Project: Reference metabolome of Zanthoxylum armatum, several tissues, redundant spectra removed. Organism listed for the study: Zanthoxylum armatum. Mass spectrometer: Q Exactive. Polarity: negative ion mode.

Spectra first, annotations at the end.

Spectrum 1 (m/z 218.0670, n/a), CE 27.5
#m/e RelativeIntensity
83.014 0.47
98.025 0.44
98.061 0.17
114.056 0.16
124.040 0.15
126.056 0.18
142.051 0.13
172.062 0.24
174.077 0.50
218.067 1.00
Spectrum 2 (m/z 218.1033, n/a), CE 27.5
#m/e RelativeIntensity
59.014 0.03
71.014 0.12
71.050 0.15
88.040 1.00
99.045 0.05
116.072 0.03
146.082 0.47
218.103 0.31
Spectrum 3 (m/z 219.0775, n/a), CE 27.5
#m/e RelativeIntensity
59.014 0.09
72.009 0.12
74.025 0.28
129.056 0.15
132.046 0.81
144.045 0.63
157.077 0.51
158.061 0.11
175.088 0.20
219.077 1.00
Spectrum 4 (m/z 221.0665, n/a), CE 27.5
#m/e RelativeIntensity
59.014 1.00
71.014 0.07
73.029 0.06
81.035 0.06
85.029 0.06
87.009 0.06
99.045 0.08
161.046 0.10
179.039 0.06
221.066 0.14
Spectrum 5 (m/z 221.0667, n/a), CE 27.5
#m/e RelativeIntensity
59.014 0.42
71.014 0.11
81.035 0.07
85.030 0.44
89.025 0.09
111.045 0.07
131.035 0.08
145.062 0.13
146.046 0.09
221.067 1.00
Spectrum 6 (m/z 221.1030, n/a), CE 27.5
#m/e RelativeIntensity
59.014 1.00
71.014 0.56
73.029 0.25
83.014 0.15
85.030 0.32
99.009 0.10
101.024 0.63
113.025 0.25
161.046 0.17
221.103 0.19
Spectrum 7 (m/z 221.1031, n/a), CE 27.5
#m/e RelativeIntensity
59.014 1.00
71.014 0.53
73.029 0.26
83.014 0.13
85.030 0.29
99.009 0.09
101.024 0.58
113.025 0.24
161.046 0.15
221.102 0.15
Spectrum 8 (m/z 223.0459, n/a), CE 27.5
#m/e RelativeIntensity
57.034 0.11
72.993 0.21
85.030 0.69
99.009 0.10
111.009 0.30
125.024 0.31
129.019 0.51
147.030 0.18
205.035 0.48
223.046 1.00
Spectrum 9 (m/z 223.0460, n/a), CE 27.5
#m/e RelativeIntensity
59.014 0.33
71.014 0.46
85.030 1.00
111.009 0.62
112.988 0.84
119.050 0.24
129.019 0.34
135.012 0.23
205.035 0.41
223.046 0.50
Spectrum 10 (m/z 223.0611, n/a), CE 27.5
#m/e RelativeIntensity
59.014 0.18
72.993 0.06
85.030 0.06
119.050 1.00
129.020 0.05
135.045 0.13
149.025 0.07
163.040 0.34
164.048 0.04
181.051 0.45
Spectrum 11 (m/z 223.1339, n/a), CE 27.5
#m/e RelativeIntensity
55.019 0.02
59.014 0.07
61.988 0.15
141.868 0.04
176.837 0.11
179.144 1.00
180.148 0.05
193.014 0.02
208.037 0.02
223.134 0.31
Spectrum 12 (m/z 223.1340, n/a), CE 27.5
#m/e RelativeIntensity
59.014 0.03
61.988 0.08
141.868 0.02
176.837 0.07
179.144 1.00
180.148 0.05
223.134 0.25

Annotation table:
1 (218.0670): Ion formula C8H12NO6-; adduct and structure open.
Peaks:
- 83.014 = C4H3O2-
- 98.025 = C4H4NO2-
- 98.061 = C5H8NO-
- 114.056 = C5H8NO2-
- 124.040 = C6H6NO2- (loss of C2H6O4)
- 126.056 = C6H8NO2- (loss of C2H4O4)
- 142.051 = C6H8NO3- (loss of C2H4O3)
- 172.062 = C7H10NO4- (loss of CH2O2)
- 174.077 = C7H12NO4- (loss of CO2)
- 218.067 = C8H12NO6- (precursor)
2 (218.1033): [M-H]-, C9H17NO5, CC(C)(CO)C(O)C(=O)NCCC(=O)O, pantothenic acid [level 2] No standard was run, so an isomer is possible. Compound class: Organooxygen compounds.
Peaks:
- 59.014 = C2H3O2- acetate or sugar cross-ring ion
- 71.014 = C3H3O2-
- 71.050 = C4H7O- from *C(C)(C)CO
- 88.040 = C3H6NO2-
- 99.045 = C5H7O2-
- 116.072 = C5H10NO2-
- 146.082 = C6H12NO3- from *NC(=O)C(O)C(C)(C)CO
- 218.103 = C9H16NO5- (precursor)
3 (219.0775): Likely formula C11H12N2O3 ([M-H]-, ion C11H11N2O3-). Class: Indoles and derivatives.
Peaks:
- 59.014 = C2H3O2-
- 72.009 = C2H2NO2-
- 74.025 = C2H4NO2-
- 132.046 = C8H6NO- (loss of C3H5NO2)
- 144.045 = C9H6NO- (loss of C2H5NO2)
- 157.077 = C10H9N2- (loss of CH2O3)
- 158.061 = C10H8NO- (loss of CH3NO2)
- 175.088 = C10H11N2O- (loss of CO2)
- 219.077 = C11H11N2O3- (precursor)
Ranked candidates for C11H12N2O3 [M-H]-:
- Oxindolylalanine, NC(CC1C(=O)Nc2ccccc21)C(=O)O 19%
- O=C(O)C1CC2(O)c3ccccc3NC2N1 12%
- O=C(O)C1CNC2Nc3ccccc3C21O 4%
- 2-amino-3-(3-hydroxyindol-3-yl)propanoic acid, NC(CC1(O)C=Nc2ccccc21)C(=O)O 4%
- none of these 61%
4 (221.0665): Likely formula C8H14O7 ([M-H]-, ion C8H13O7-).
Peaks:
- 59.014 = C2H3O2-
- 71.014 = C3H3O2-
- 73.029 = C3H5O2-
- 81.035 = C5H5O-
- 85.029 = C4H5O2-
- 87.009 = C3H3O3-
- 99.045 = C5H7O2-
- 161.046 = C6H9O5- (loss of C2H4O2)
- 221.066 = C8H13O7- (precursor)
Ranked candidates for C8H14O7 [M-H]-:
- CC(=O)OC(C)C(O)C(O)C(O)C(=O)O (in silico) 7%
- 6-acetyloxy-3,4,5-trihydroxyhexanoic acid, CC(=O)OCC(O)C(O)C(O)CC(=O)O 3%
- none of these 90%
5 (221.0667): Likely formula C8H14O7 ([M-H]-, ion C8H13O7-).
Peaks:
- 59.014 = C2H3O2-
- 71.014 = C3H3O2-
- 81.035 = C5H5O-
- 85.030 = C4H5O2-
- 89.025 = C3H5O3-
- 111.045 = C6H7O2-
- 131.035 = C5H7O4- (loss of C3H6O3)
- 221.067 = C8H13O7- (precursor)
Ranked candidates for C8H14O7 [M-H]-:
- O=C(O)C(O)CC1OC(CO)C(O)C1O 16%
- O=C(O)C1CC(O)C(O)C(C(O)CO)O1 7%
- O=C(O)CC1OC(CO)C(O)C(O)C1O 6%
- O=C(O)C(O)CC1OCC(O)C(O)C1O 6%
- CC1(C(=O)O)OC(C(O)CO)C(O)C1O 5%
- none of these 60%
6 (221.1030): Ion formula C9H17O6-; adduct and structure open. Class: Organooxygen compounds.
Peaks:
- 59.014 = C2H3O2-
- 71.014 = C3H3O2-
- 73.029 = C3H5O2-
- 83.014 = C4H3O2-
- 85.030 = C4H5O2-
- 99.009 = C4H3O3-
- 101.024 = C4H5O3-
- 113.025 = C5H5O3-
- 161.046 = C6H9O5- (loss of C3H8O)
- 221.103 = C9H17O6- (precursor)
7 (221.1031): Ion formula C9H17O6-; adduct and structure open. Class: Organooxygen compounds.
Peaks:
- 59.014 = C2H3O2-
- 71.014 = C3H3O2-
- 73.029 = C3H5O2-
- 83.014 = C4H3O2-
- 85.030 = C4H5O2-
- 99.009 = C4H3O3-
- 101.024 = C4H5O3-
- 113.025 = C5H5O3-
- 161.046 = C6H9O5- (loss of C3H8O)
- 221.102 = C9H17O6- (precursor)
8 (223.0459): Likely formula C7H12O8 ([M-H]-, ion C7H11O8-). Class: Organooxygen compounds.
Peaks:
- 57.034 = C3H5O-
- 72.993 = C2HO3-
- 85.030 = C4H5O2-
- 99.009 = C4H3O3-
- 111.009 = C5H3O3-
- 125.024 = C6H5O3- (loss of CH6O5)
- 129.019 = C5H5O4- (loss of C2H6O4)
- 147.030 = C5H7O5- (loss of C2H4O3)
- 205.035 = C7H9O7- (loss of H2O)
- 223.046 = C7H11O8- (precursor)
Ranked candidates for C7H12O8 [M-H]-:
- 2,3,5-trihydroxy-4-methoxyhexanedioic acid, COC(C(O)C(=O)O)C(O)C(O)C(=O)O 40%
- 2,3,5,6-tetrahydroxyheptanedioic acid, O=C(O)C(O)C(O)CC(O)C(O)C(=O)O 5%
- 2,3,4,5-tetrahydroxy-3-methylhexanedioic acid, CC(O)(C(O)C(=O)O)C(O)C(O)C(=O)O 4%
- 2,3,4,5-tetrahydroxy-2-methylhexanedioic acid, CC(O)(C(=O)O)C(O)C(O)C(O)C(=O)O 3%
- none of these 48%
9 (223.0460): Likely formula C7H12O8 ([M-H]-, ion C7H11O8-). Class: Organooxygen compounds.
Peaks:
- 59.014 = C2H3O2-
- 71.014 = C3H3O2-
- 85.030 = C4H5O2-
- 111.009 = C5H3O3-
- 112.988 = C4HO4-
- 129.019 = C5H5O4- (loss of C2H6O4)
- 205.035 = C7H9O7- (loss of H2O)
- 223.046 = C7H11O8- (precursor)
Ranked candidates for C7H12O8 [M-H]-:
- 2,3,5-trihydroxy-4-methoxyhexanedioic acid, COC(C(O)C(=O)O)C(O)C(O)C(=O)O 12%
- 2,3,4-trihydroxy-5-methoxyhexanedioic acid, COC(C(=O)O)C(O)C(O)C(O)C(=O)O (in silico) 3%
- none of these 85%
10 (223.0611): Ion formula C11H11O5-; adduct and structure open. Confidence 1.00.
Peaks:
- 59.014 = C2H3O2-
- 72.993 = C2HO3-
- 85.030 = C4H5O2-
- 119.050 = C8H7O-
- 129.020 = C5H5O4- (loss of C6H6O)
- 135.045 = C8H7O2- (loss of C3H4O3)
- 149.025 = C8H5O3- (loss of C3H6O2)
- 163.040 = C9H7O3- (loss of C2H4O2)
- 181.051 = C9H9O4- (loss of C2H2O)
11 (223.1339): Ion formula C13H19O3-; adduct and structure open. Confidence 1.00.
Peaks:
- 59.014 = C2H3O2-
- 179.144 = C12H19O- (loss of CO2)
- 223.134 = C13H19O3- (precursor)
12 (223.1340): Ion formula C13H19O3-; adduct and structure open.
Peaks:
- 179.144 = C12H19O- (loss of CO2)
- 223.134 = C13H19O3- (precursor)
